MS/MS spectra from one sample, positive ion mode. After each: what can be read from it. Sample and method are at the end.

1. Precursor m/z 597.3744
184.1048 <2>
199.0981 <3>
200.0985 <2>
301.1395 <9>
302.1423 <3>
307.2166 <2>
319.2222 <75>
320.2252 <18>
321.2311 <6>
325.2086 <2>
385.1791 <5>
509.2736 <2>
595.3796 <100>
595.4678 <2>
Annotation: No confident match or formula. Retention time: 7.2 min.

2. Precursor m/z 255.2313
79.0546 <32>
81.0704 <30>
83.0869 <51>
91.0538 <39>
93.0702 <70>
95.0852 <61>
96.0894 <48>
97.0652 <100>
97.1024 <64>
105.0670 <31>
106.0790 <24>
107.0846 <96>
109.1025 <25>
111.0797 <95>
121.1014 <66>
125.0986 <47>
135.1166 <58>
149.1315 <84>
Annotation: The ion is C16H31O2+. Retention time: 8.0 min.
Annotated peaks: 79.0546 C6H7+; 81.0704 C6H9+; 83.0869 C6H11+; 91.0538 C7H7+; 93.0702 C7H9+; 95.0852 C7H11+; 97.0652 C6H9O+; 97.1024 C7H13+; 107.0846 C8H11+; 109.1025 C8H13+; 111.0797 C7H11O+; 121.1014 C9H13+; 135.1166 C10H15+

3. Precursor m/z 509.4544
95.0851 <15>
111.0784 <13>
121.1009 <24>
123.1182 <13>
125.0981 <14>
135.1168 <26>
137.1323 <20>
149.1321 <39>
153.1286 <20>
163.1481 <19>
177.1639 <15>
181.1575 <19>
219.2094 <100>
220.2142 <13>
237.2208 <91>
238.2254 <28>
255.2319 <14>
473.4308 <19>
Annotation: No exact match. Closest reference: *OC(CC=CCCCCCCCC(=O)O)CCCCCC with * = one 16:1 acyl chain ([M+H]+ 535.4721), shifted by -26.0157 (-C2H2). So [M+H]+ of C32H60O4. The scaffold is a hypothesis. Retention time: 8.1 min.
Annotated peaks: 121.1009 C9H13+; 123.1182 C9H15+; 135.1168 C10H15+; 137.1323 C10H17+; 149.1321 C11H17+; 153.1286 C10H17O+; 163.1481 C12H19+; 177.1639 C13H21+; 181.1575 C12H21O+; 219.2094 C16H27+; 237.2208 C16H29O+; 255.2319 C16H31O2+

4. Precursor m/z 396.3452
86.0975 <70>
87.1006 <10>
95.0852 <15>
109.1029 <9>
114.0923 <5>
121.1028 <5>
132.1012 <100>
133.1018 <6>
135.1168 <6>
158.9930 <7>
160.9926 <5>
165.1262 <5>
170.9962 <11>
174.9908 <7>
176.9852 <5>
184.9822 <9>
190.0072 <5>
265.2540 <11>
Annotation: Tentative: FA 18:1 amide of leucine (C24H45NO3, [M+H]+). Compound class: N-acyl amide. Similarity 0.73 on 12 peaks. Retention time: 8.6 min.
Annotated peaks: 86.0975 C5H12N+; 95.0852 C7H11+; 109.1029 C8H13+; 121.1028 C9H13+; 132.1012 C6H14NO2+; 135.1168 C10H15+; 265.2540 C18H33O+

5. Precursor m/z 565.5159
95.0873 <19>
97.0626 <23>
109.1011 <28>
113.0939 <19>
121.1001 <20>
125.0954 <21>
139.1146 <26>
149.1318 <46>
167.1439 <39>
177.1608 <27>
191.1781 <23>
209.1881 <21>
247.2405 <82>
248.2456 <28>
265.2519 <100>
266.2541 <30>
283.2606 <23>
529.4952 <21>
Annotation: The ion is C36H69O4+. Likely class: Fatty Acyls. Retention time: 8.7 min.
Annotated peaks: 95.0873 C7H11+; 109.1011 C8H13+; 121.1001 C9H13+; 125.0954 C8H13O+; 149.1318 C11H17+; 167.1439 C11H19O+; 191.1781 C14H23+; 209.1881 C14H25O+; 247.2405 C18H31+; 265.2519 C18H33O+; 283.2606 C18H35O2+; 529.4952 C36H65O2+ (2 H2O lost)

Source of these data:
Source given for the study: environmental samples
MS platform: maXis
Preparation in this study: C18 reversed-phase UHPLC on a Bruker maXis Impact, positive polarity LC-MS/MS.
Material: bacterial isolate
Setting: cave
Data set: Cave Bacteria Metabolic Profiling
